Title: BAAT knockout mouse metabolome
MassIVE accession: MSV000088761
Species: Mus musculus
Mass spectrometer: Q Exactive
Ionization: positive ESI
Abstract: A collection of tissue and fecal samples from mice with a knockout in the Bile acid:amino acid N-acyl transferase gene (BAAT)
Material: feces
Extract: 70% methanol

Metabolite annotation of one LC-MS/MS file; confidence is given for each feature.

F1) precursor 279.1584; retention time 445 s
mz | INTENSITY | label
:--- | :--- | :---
149.0231 | 999 | C8H5O3+
81.0697 | 338 | C6H9+
95.0853 | 274 | C7H11+
67.0542 | 270 | C5H7+
57.0700 | 133 | 
109.1010 | 114 | C8H13+
93.0697 | 99 | C7H9+
79.0540 | 88 | 
121.1009 | 72 | C9H13+
261.2205 | 71 | 
55.0544 | 68 | C4H7+
69.0698 | 67 | C5H9+
107.0854 | 61 | 
123.1165 | 57 | C9H15+
135.1165 | 48 | C10H15+
121.0283 | 46 | C7H5O2+
83.0853 | 37 | 
133.1012 | 35 | C10H13+
ID: Tentative: Dibutyl phthalate (C16H22O4, [M+H]+), CCCCOC(=O)c1ccccc1C(=O)OCCCC, or a close isomer. Class: Benzenoids > Benzene and substituted derivatives.

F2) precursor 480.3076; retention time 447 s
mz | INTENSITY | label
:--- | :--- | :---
339.2881 | 999 | C21H39O3+
104.1068 | 430 | C5H14NO+
62.0601 | 363 | C2H8NO+
69.0697 | 287 | C5H9+
55.0544 | 194 | C4H7+
83.0852 | 180 | C6H11+
86.0961 | 168 | C5H12N+
308.2939 | 168 | C20H38NO+
81.0696 | 156 | C6H9+
95.0853 | 145 | C7H11+
67.0541 | 135 | C5H7+
98.9838 | 127 | H4O4P+
124.9997 | 109 | C2H6O4P+
184.0732 | 97 | C5H15NO4P+
97.1008 | 90 | C7H13+
57.0700 | 86 | C4H9+
109.1012 | 79 | C8H13+
155.0101 | 77 | C3H8O5P+
ID: The ion is C23H47NO7P+. Likely class: Glycerophospholipids.

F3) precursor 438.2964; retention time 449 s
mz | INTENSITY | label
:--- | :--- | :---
266.2834 | 999 | C18H36N+
438.2963 | 634 | C21H45NO6P+ (precursor)
284.2941 | 458 | C18H38NO+
420.2857 | 295 | C21H43NO5P+ (H2O lost)
84.0806 | 286 | C5H10N+
55.0544 | 113 | 
69.0698 | 93 | 
98.9838 | 83 | H4O4P+
56.0496 | 81 | 
155.0102 | 72 | C3H8O5P+
57.0700 | 67 | 
58.0652 | 61 | 
83.0853 | 61 | C6H11+
364.2608 | 51 | C18H39NO4P+ (C3H6O2 lost)
70.0649 | 47 | 
95.0852 | 42 | C7H11+
67.0543 | 41 | 
81.0697 | 40 | C6H9+
ID: [M+H]+ of C21H44NO6P. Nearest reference: LPE O-16:1; the fit is partial. Double-bond position and branching are not determined.

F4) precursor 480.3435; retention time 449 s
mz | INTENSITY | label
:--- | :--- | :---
480.3435 | 999 | C24H51NO6P+ (precursor)
104.1067 | 967 | C5H14NO+
86.0962 | 872 | C5H12N+
124.9996 | 571 | C2H6O4P+
184.0729 | 382 | C5H15NO4P+
60.0808 | 185 | C3H10N+
181.0256 | 138 | C5H10O5P+
71.0728 | 123 | 
339.2882 | 121 | C21H39O3+
98.9840 | 85 | H4O4P+
240.0987 | 83 | C8H19NO5P+
69.0698 | 43 | C5H9+
62.0600 | 37 | 
55.0543 | 33 | 
83.0853 | 28 | 
57.0336 | 25 | 
ID: The ion is C24H51NO6P+. Likely class: Glycerophospholipids.

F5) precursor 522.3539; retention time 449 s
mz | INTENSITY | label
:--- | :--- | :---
104.1068 | 999 | C5H14NO+
184.0730 | 948 | C5H15NO4P+
86.0962 | 486 | C5H12N+
522.3539 | 443 | C26H53NO7P+ (precursor)
124.9996 | 282 | C2H6O4P+
60.0808 | 162 | C3H10N+
504.3434 | 84 | C26H51NO6P+ (H2O lost)
71.0728 | 52 | 
98.9840 | 32 | 
69.0698 | 26 | 
55.0544 | 23 | 
ID: Fragments are those of a lysophosphatidylcholine. Mass fits LPC 18:1, C26H52NO7P, as [M+H]+. Double-bond position and branching are not determined.

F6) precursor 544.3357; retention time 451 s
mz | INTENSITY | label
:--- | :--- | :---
104.1068 | 999 | C5H14NO+
485.2623 | 323 | C23H43NaO7P+ (C3H9N lost)
544.3360 | 284 | C26H52NNaO7P+ (precursor)
86.0963 | 247 | C5H12N+
146.9813 | 140 | C2H5NaO4P+
184.0729 | 60 | 
339.2873 | 54 | C19H40NaO3+
124.9997 | 47 | 
208.8854 | 41 | 
188.1859 | 41 | 
314.3425 | 39 | 
209.7826 | 38 | 
69.0700 | 36 | 
213.1124 | 35 | 
409.2088 | 35 | 
208.9345 | 34 | 
134.9942 | 34 | 
232.7959 | 34 | 
ID: Lipid LPC 18:1 (C26H52NO7P, [M+Na]+), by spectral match. Compound class: lysophosphatidylcholine.

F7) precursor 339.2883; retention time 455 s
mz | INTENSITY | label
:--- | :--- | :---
339.2881 | 999 | C21H39O3+ (precursor)
81.0697 | 597 | C6H9+
69.0698 | 564 | C5H9+
95.0853 | 551 | C7H11+
67.0542 | 497 | C5H7+
55.0544 | 412 | C4H7+
83.0853 | 394 | C6H11+
109.1009 | 286 | C8H13+
93.0697 | 259 | C7H9+
121.1011 | 253 | C9H13+
57.0336 | 215 | C3H5O+
97.1010 | 202 | C7H13+
135.1165 | 190 | C10H15+
57.0699 | 168 | C4H9+
107.0851 | 162 | C8H11+
79.0540 | 157 | C6H7+
247.2414 | 132 | C18H31+ (C3H8O3 lost)
149.1321 | 126 | C11H17+
ID: The ion is C21H39O3+. Likely class: Glycerolipids. May be an in-source fragment.

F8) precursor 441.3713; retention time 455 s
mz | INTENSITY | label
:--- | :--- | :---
95.0853 | 999 | C7H11+
107.0853 | 559 | C8H11+
81.0697 | 469 | C6H9+
119.0852 | 450 | C9H11+
109.1010 | 440 | C8H13+
93.0697 | 433 | C7H9+
121.1008 | 399 | C9H13+
300.2603 | 350 | 
133.1008 | 314 | C10H13+
423.3612 | 310 | C30H47O+ (H2O lost)
135.1165 | 292 | C10H15+
299.2585 | 280 | 
441.3731 | 274 | C30H49O2+ (precursor)
161.1322 | 267 | C12H17+
105.0695 | 260 | C8H9+
67.0541 | 256 | C5H7+
69.0699 | 254 | C5H9+
159.1169 | 235 | C12H15+
ID: The ion is C30H49O2+.

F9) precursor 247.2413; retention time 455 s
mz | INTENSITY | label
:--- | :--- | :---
247.2415 | 999 | C18H31+ (precursor)
67.0542 | 848 | C5H7+
81.0697 | 827 | C6H9+
95.0853 | 787 | C7H11+
98.9841 | 786 | 
135.1165 | 639 | C10H15+
121.1011 | 571 | C9H13+
93.0696 | 562 | C7H9+
79.0541 | 358 | C6H7+
109.1009 | 344 | C8H13+
173.0210 | 220 | 
107.0852 | 184 | C8H11+
149.1324 | 178 | C11H17+ (C7H14 lost)
83.0854 | 150 | C6H11+
55.0544 | 131 | C4H7+
123.1166 | 120 | C9H15+
165.1633 | 119 | C12H21+ (C6H10 lost)
69.0697 | 113 | C5H9+
ID: The ion is C18H31+.

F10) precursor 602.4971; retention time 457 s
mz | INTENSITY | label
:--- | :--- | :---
81.0697 | 999 | C6H9+
95.0853 | 844 | C7H11+
279.2311 | 776 | C18H31O2+
67.0542 | 673 | C5H7+
297.2416 | 572 | C18H33O3+
109.1010 | 393 | C8H13+
69.0698 | 380 | C5H9+
567.4606 | 333 | C34H63O6+ (H2O + NH3 lost)
93.0697 | 282 | C7H9+
121.1010 | 281 | C9H13+
83.0853 | 255 | C6H11+
55.0544 | 253 | C4H7+
123.1166 | 251 | C9H15+
135.1166 | 230 | C10H15+
107.0853 | 222 | C8H11+
97.1011 | 207 | C7H13+
261.2209 | 201 | C18H29O+
79.0540 | 190 | C6H7+
ID: The ion is C34H68NO7+.

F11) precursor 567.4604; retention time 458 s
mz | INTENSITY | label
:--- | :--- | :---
81.0697 | 999 | C6H9+
95.0853 | 925 | C7H11+
67.0542 | 759 | C5H7+
567.4604 | 614 | C34H63O6+ (precursor)
279.2311 | 600 | C18H31O2+
69.0698 | 515 | C5H9+
109.1010 | 470 | C8H13+
55.0544 | 416 | C4H7+
93.0697 | 351 | C7H9+
83.0853 | 310 | C6H11+
121.1009 | 284 | C9H13+
79.0540 | 272 | C6H7+
135.1166 | 259 | C10H15+
107.0853 | 251 | C8H11+
97.1010 | 239 | C7H13+
123.1166 | 217 | C9H15+
297.2415 | 194 | C18H33O3+
253.2155 | 194 | C16H29O2+
ID: Best ion formula, uncertain: C34H63O6+.

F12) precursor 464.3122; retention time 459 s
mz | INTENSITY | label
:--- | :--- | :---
464.3122 | 999 | C23H47NO6P+ (precursor)
292.2990 | 859 | C20H38N+
310.3094 | 571 | C20H40NO+
446.3012 | 438 | C23H45NO5P+ (H2O lost)
84.0806 | 239 | C5H10N+
67.0541 | 191 | C5H7+
81.0697 | 159 | C6H9+
55.0544 | 155 | C4H7+
69.0698 | 148 | C5H9+
98.9838 | 135 | H4O4P+
95.0853 | 132 | C7H11+
70.0650 | 109 | C4H8N+
155.0100 | 85 | C3H8O5P+
56.0496 | 72 | C3H6N+
58.0652 | 67 | C3H8N+
83.0853 | 66 | C6H11+
390.2740 | 64 | 
57.0699 | 61 | C4H9+
ID: Likely formula C23H46NO6P ([M+H]+, ion C23H47NO6P+).
Chance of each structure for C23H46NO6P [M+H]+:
0.13 CCCCCC=CCC=CCCCCCCCCNCCOP(=O)(O)OCC(O)CO (in silico)
0.87 something else
